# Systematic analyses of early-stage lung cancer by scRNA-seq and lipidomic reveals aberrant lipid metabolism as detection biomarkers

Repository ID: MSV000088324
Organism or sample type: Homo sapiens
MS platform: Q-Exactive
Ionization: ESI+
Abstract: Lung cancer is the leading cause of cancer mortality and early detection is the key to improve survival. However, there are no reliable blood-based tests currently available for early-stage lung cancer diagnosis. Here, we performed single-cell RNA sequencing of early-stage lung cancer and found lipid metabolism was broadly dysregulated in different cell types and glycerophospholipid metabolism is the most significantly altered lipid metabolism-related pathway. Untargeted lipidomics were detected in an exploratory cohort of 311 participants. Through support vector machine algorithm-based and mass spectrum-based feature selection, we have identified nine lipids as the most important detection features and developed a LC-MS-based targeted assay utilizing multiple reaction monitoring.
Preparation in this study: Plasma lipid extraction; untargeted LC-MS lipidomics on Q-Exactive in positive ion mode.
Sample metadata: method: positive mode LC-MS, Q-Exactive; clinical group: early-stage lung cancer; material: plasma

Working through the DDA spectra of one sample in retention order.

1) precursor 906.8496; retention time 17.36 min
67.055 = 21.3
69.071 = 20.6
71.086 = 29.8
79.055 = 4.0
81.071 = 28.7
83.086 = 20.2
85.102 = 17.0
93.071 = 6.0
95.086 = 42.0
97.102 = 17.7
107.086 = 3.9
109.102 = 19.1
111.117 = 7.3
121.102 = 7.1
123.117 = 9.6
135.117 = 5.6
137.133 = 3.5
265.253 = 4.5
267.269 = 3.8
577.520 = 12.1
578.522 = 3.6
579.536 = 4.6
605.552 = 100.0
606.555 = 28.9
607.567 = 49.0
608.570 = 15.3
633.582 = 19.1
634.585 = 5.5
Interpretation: Level 3: TG 54:1 | C57H108O6 | [M+NH4]+.
Peak formulas, by exact mass: m/z 67.055 C5H7+; m/z 69.071 C5H9+; m/z 71.086 C5H11+; m/z 81.071 C6H9+; m/z 83.086 C6H11+; m/z 85.102 C6H13+; m/z 93.071 C7H9+; m/z 95.086 C7H11+; m/z 97.102 C7H13+; m/z 109.102 C8H13+; m/z 111.117 C8H15+; m/z 121.102 C9H13+; m/z 123.117 C9H15+; m/z 135.117 C10H15+; m/z 265.253 C18H33O+; m/z 577.520 C37H69O4+; m/z 579.536 C37H71O4+; m/z 605.552 C39H73O4+; m/z 607.567 C39H75O4+; m/z 633.582 C41H77O4+

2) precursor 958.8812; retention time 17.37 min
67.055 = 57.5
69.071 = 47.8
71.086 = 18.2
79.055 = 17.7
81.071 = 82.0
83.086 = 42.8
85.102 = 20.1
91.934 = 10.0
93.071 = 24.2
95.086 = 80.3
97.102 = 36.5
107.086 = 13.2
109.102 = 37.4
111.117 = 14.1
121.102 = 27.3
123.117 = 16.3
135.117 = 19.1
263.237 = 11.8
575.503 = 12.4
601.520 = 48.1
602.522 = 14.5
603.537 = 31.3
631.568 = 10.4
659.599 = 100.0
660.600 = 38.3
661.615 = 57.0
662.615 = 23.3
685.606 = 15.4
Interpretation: The ion is C61H116NO6+.
Peak formulas, by exact mass: m/z 67.055 C5H7+; m/z 69.071 C5H9+; m/z 71.086 C5H11+; m/z 79.055 C6H7+; m/z 81.071 C6H9+; m/z 83.086 C6H11+; m/z 85.102 C6H13+; m/z 93.071 C7H9+; m/z 95.086 C7H11+; m/z 97.102 C7H13+; m/z 107.086 C8H11+; m/z 109.102 C8H13+; m/z 111.117 C8H15+; m/z 121.102 C9H13+; m/z 123.117 C9H15+; m/z 135.117 C10H15+; m/z 263.237 C18H31O+; m/z 575.503 C37H67O4+; m/z 601.520 C39H69O4+; m/z 603.537 C39H71O4+; m/z 631.568 C41H75O4+; m/z 659.599 C43H79O4+; m/z 661.615 C43H81O4+; m/z 662.615 C42H80NO4+; m/z 685.606 C44H79NO4+•

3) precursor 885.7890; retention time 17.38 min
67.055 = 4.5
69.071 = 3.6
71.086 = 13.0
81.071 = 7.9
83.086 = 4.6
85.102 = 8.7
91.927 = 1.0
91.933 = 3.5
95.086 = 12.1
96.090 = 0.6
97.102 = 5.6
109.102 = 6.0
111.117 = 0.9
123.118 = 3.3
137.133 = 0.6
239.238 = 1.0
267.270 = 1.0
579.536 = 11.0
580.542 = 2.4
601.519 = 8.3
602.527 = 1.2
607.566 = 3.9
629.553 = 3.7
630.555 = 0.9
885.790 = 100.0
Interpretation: Likely formula C55H106O6 ([M+Na]+, ion C55H106NaO6+).
Peak formulas, by exact mass: m/z 67.055 C5H7+; m/z 69.071 C5H9+; m/z 71.086 C5H11+; m/z 81.071 C6H9+; m/z 83.086 C6H11+; m/z 85.102 C6H13+; m/z 95.086 C7H11+; m/z 97.102 C7H13+; m/z 109.102 C8H13+; m/z 111.117 C8H15+; m/z 123.118 C9H15+; m/z 137.133 C10H17+; m/z 239.238 C16H31O+; m/z 267.270 C18H35O+; m/z 601.519 C37H70NaO4+; m/z 629.553 C39H74NaO4+; m/z 885.790 precursor

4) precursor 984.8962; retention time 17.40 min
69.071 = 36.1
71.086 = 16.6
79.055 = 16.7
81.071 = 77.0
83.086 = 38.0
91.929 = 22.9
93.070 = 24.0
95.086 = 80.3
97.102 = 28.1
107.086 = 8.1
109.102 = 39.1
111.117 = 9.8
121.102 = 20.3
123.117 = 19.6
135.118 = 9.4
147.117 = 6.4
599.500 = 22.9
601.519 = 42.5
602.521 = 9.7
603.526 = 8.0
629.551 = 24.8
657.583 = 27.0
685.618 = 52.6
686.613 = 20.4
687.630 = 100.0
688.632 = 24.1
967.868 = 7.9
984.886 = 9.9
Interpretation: The ion is C63H118NO6+.
Peak formulas, by exact mass: m/z 69.071 C5H9+; m/z 71.086 C5H11+; m/z 79.055 C6H7+; m/z 81.071 C6H9+; m/z 83.086 C6H11+; m/z 93.070 C7H9+; m/z 95.086 C7H11+; m/z 97.102 C7H13+; m/z 107.086 C8H11+; m/z 109.102 C8H13+; m/z 111.117 C8H15+; m/z 121.102 C9H13+; m/z 123.117 C9H15+; m/z 135.118 C10H15+; m/z 147.117 C11H15+; m/z 601.519 C39H69O4+; m/z 629.551 C41H73O4+; m/z 657.583 C43H77O4+; m/z 685.618 C45H81O4+; m/z 686.613 C44H80NO4+; m/z 687.630 C45H83O4+; m/z 967.868 C63H115O6+

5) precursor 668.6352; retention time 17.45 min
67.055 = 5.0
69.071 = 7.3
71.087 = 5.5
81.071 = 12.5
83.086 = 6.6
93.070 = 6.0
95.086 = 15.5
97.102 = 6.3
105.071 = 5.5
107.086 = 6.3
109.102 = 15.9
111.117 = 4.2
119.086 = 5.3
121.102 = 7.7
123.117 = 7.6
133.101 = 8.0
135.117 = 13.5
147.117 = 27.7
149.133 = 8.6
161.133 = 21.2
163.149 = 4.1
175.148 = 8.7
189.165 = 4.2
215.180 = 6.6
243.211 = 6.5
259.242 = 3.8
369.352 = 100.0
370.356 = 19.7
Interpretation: CE 18:1, C45H78O2, [M+NH4]+; cholesteryl ester by its class-specific fragments.
Peak formulas, by exact mass: m/z 67.055 C5H7+; m/z 69.071 C5H9+; m/z 71.087 C5H11+; m/z 81.071 C6H9+; m/z 83.086 C6H11+; m/z 93.070 C7H9+; m/z 95.086 C7H11+; m/z 97.102 C7H13+; m/z 105.071 C8H9+; m/z 107.086 C8H11+; m/z 109.102 C8H13+; m/z 111.117 C8H15+; m/z 119.086 C9H11+; m/z 121.102 C9H13+; m/z 123.117 C9H15+; m/z 133.101 C10H13+; m/z 135.117 C10H15+; m/z 147.117 C11H15+; m/z 149.133 C11H17+; m/z 161.133 C12H17+; m/z 163.149 C12H19+; m/z 175.148 C13H19+; m/z 189.165 C14H21+; m/z 215.180 C16H23+; m/z 243.211 C18H27+; m/z 369.352 C27H45+

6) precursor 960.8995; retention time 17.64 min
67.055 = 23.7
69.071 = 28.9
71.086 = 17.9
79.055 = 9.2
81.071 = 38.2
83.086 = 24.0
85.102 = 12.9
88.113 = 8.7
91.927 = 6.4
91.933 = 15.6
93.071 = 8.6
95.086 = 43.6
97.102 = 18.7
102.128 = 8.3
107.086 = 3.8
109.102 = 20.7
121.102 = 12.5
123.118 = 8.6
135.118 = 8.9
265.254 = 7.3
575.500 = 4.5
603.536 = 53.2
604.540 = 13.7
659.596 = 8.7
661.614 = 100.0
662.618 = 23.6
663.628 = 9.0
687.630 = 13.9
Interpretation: Level 3: TG 58:2 | C61H114O6 | [M+NH4]+.
Peak formulas, by exact mass: m/z 67.055 C5H7+; m/z 69.071 C5H9+; m/z 71.086 C5H11+; m/z 79.055 C6H7+; m/z 81.071 C6H9+; m/z 83.086 C6H11+; m/z 85.102 C6H13+; m/z 88.113 C5H14N+; m/z 93.071 C7H9+; m/z 95.086 C7H11+; m/z 97.102 C7H13+; m/z 102.128 C6H16N+; m/z 109.102 C8H13+; m/z 121.102 C9H13+; m/z 123.118 C9H15+; m/z 135.118 C10H15+; m/z 265.254 C18H33O+; m/z 603.536 C39H71O4+; m/z 659.596 C43H79O4+; m/z 661.614 C43H81O4+; m/z 663.628 C43H83O4+; m/z 687.630 C45H83O4+

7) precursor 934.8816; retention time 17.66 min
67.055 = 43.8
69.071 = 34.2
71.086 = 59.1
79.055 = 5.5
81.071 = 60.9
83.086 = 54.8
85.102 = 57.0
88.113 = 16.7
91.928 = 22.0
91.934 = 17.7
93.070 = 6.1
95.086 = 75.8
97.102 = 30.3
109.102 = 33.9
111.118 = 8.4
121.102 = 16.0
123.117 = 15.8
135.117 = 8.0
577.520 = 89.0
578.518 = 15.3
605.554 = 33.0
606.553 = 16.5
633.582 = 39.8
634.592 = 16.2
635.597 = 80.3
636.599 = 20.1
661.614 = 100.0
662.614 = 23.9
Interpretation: The ion is C59H116NO6+.
Peak formulas, by exact mass: m/z 67.055 C5H7+; m/z 69.071 C5H9+; m/z 71.086 C5H11+; m/z 79.055 C6H7+; m/z 81.071 C6H9+; m/z 83.086 C6H11+; m/z 85.102 C6H13+; m/z 93.070 C7H9+; m/z 95.086 C7H11+; m/z 97.102 C7H13+; m/z 109.102 C8H13+; m/z 111.118 C8H15+; m/z 121.102 C9H13+; m/z 123.117 C9H15+; m/z 135.117 C10H15+; m/z 577.520 C37H69O4+; m/z 578.518 C36H68NO4+; m/z 605.554 C39H73O4+; m/z 606.553 C38H72NO4+; m/z 633.582 C41H77O4+; m/z 635.597 C41H79O4+; m/z 661.614 C43H81O4+; m/z 662.614 C42H80NO4+

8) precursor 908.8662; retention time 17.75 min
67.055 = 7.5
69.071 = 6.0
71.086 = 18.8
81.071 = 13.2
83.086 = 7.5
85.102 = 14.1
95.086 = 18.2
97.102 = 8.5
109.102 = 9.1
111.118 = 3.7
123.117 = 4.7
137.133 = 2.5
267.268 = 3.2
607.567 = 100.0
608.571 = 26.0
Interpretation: triacylglycerol; TG 54:0; C57H110O6; [M+NH4]+.
Peak formulas, by exact mass: m/z 67.055 C5H7+; m/z 69.071 C5H9+; m/z 71.086 C5H11+; m/z 81.071 C6H9+; m/z 83.086 C6H11+; m/z 85.102 C6H13+; m/z 95.086 C7H11+; m/z 97.102 C7H13+; m/z 109.102 C8H13+; m/z 123.117 C9H15+; m/z 607.567 C39H75O4+

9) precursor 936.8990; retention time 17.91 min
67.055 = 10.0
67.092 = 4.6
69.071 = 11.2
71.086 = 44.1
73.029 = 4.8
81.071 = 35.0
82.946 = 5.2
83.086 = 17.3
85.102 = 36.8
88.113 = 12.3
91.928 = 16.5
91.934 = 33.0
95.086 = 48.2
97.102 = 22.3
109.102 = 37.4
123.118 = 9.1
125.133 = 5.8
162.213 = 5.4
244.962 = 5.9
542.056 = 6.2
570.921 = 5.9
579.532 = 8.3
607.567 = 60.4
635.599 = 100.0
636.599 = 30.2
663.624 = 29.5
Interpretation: The ion is C59H118NO6+.
Peak formulas, by exact mass: m/z 67.055 C5H7+; m/z 69.071 C5H9+; m/z 71.086 C5H11+; m/z 73.029 C3H5O2+; m/z 81.071 C6H9+; m/z 83.086 C6H11+; m/z 85.102 C6H13+; m/z 95.086 C7H11+; m/z 97.102 C7H13+; m/z 109.102 C8H13+; m/z 123.118 C9H15+; m/z 125.133 C9H17+; m/z 607.567 C39H75O4+; m/z 635.599 C41H79O4+

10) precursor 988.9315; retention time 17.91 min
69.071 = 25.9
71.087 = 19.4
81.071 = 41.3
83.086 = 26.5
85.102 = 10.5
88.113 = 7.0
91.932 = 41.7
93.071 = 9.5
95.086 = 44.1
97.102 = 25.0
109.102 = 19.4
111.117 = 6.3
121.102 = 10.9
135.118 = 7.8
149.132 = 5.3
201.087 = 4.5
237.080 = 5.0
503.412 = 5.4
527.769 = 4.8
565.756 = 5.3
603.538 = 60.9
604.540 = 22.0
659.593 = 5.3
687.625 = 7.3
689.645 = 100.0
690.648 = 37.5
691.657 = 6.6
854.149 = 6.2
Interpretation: Level 3: TG 60:2 | C63H118O6 | [M+NH4]+. Sum composition; the individual chains are not resolved.
Peak formulas, by exact mass: m/z 69.071 C5H9+; m/z 71.087 C5H11+; m/z 81.071 C6H9+; m/z 83.086 C6H11+; m/z 85.102 C6H13+; m/z 88.113 C5H14N+; m/z 93.071 C7H9+; m/z 95.086 C7H11+; m/z 97.102 C7H13+; m/z 109.102 C8H13+; m/z 111.117 C8H15+; m/z 121.102 C9H13+; m/z 135.118 C10H15+; m/z 149.132 C11H17+; m/z 503.412 C32H55O4+; m/z 603.538 C39H71O4+; m/z 689.645 C45H85O4+
